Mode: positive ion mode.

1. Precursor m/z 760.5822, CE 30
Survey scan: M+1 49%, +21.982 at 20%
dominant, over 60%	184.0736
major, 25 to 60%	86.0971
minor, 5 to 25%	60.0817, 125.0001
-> Lipid: PC 34:1 (C42H82NO8P, [M+H]+). RT = 879 s.
Assigned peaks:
60.0817 C3H10N+
86.0971 C5H12N+
125.0001 C2H6O4P+
184.0736 C5H15NO4P+

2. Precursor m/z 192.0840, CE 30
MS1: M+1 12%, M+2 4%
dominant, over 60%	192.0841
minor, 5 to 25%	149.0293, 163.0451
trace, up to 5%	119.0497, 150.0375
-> The ion is C11H14NS+. RT = 885 s.
Assigned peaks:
149.0293 C8H7NS+•
150.0375 C8H8NS+ loss of C3H6
163.0451 C9H9NS+•
192.0841 precursor

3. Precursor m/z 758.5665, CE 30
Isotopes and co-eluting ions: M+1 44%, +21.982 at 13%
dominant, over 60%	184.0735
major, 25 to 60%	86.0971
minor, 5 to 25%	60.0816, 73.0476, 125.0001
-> Fragments are those of a phosphatidylcholine. Mass fits PC 34:2, C42H80NO8P, as [M+H]+. RT = 884 s.
Assigned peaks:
60.0816 C3H10N+
86.0971 C5H12N+
125.0001 C2H6O4P+
184.0735 C5H15NO4P+

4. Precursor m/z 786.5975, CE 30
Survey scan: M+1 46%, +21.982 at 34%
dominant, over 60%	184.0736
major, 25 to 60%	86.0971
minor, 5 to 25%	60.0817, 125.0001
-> Lipid: PC 36:2 (C44H84NO8P, [M+H]+). RT = 884 s.
Assigned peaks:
60.0817 C3H10N+
86.0971 C5H12N+
125.0001 C2H6O4P+
184.0736 C5H15NO4P+

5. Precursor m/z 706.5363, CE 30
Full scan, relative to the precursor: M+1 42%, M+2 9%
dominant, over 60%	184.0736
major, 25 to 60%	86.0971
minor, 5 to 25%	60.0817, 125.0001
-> PC 30:0, C38H76NO8P, [M+H]+; phosphatidylcholine by its class-specific fragments. RT = 882 s.
Assigned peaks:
60.0817 C3H10N+
86.0971 C5H12N+
125.0001 C2H6O4P+
184.0736 C5H15NO4P+

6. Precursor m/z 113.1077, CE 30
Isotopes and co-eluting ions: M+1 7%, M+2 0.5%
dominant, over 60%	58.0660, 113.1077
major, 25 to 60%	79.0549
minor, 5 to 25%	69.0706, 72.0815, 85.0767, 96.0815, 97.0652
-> Likely formula C6H12N2 ([M+H]+, ion C6H13N2+). RT = 878 s.
Assigned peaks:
58.0660 C3H8N+ loss of C3H5N
69.0706 C5H9+ loss of CH4N2
72.0815 C4H10N+ loss of C2H3N
85.0767 C4H9N2+ loss of C2H4
96.0815 C6H10N+ loss of NH3
113.1077 precursor

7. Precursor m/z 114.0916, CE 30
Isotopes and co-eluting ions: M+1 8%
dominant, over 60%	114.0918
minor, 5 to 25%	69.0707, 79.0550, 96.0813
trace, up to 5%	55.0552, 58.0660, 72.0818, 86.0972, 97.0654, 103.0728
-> The ion is C6H12NO+. RT = 885 s.
Assigned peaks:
55.0552 C4H7+ loss of C2H5NO
58.0660 C3H8N+ loss of C3H4O
69.0707 C5H9+ loss of CH3NO
72.0818 C4H10N+ loss of C2H2O
79.0550 C6H7+ loss of H2O + NH3
86.0972 C5H12N+ loss of CO
96.0813 C6H10N+ loss of H2O
97.0654 C6H9O+ loss of NH3
114.0918 precursor

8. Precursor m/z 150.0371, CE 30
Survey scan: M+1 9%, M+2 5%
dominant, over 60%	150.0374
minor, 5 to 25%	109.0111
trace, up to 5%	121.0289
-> The ion is C8H8NS+. Class: Benzothiazoles. RT = 883 s.
Assigned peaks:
109.0111 C6H5S+ loss of C2H3N
150.0374 precursor

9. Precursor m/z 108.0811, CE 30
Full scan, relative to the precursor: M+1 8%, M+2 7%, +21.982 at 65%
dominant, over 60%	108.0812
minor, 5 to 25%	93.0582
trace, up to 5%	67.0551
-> The ion is C7H10N+. RT = 883 s.
Assigned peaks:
67.0551 C5H7+ loss of C2H3N
93.0582 C6H7N+•
108.0812 precursor

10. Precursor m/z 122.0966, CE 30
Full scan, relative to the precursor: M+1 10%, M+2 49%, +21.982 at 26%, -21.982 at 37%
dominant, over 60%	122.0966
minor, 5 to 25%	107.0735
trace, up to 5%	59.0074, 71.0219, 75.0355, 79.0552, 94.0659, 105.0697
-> Likely formula C8H11N ([M+H]+, ion C8H12N+). RT = 881 s.
Assigned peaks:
79.0552 C6H7+ loss of C2H5N
94.0659 C6H8N+ loss of C2H4
105.0697 C8H9+ loss of NH3
107.0735 C7H9N+•
122.0966 precursor
Ranked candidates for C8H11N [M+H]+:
30% N,N-Dimethylaniline, CN(C)c1ccccc1
11% 2,5-Xylidine, Cc1ccc(C)c(N)c1
11% 2,4-Dimethylaniline, Cc1ccc(N)c(C)c1
9% 3,4-Dimethylaniline, Cc1ccc(N)cc1C
39% none of these

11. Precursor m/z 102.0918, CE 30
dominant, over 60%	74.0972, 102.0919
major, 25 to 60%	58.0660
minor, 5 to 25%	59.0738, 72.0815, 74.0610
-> The ion is C5H12NO+. RT = 879 s.
Assigned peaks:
58.0660 C3H8N+ loss of C2H4O
72.0815 C4H10N+ loss of CH2O
74.0610 C3H8NO+ loss of C2H4
74.0972 C4H12N+ loss of CO
102.0919 precursor

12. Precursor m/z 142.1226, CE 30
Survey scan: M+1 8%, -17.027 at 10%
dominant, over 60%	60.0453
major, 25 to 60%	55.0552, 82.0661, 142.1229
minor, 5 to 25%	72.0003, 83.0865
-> Likely formula C8H15NO ([M+H]+, ion C8H16NO+). RT = 882 s.
Assigned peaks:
55.0552 C4H7+ loss of C4H9NO
60.0453 C2H6NO+ loss of C6H10
82.0661 C5H8N+ loss of C3H8O
83.0865 C6H11+ loss of C2H5NO
142.1229 precursor
Ranked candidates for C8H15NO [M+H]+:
18% N-Cyclohexylacetamide, CC(=O)NC1CCCCC1
4% N-cyclohexylethanimine oxide, CC=[N+]([O-])C1CCCCC1
78% none of these

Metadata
Source: Homo sapiens
Mass spectrometer: Thermo Q Exactive Orbitrap
Sample metadata: treatment: normoxia (control); time: 24 h; material: cultured cells; strain: T24 bladder cancer cell line; method: positive mode, reversed phase; sample source: T24 cells
Data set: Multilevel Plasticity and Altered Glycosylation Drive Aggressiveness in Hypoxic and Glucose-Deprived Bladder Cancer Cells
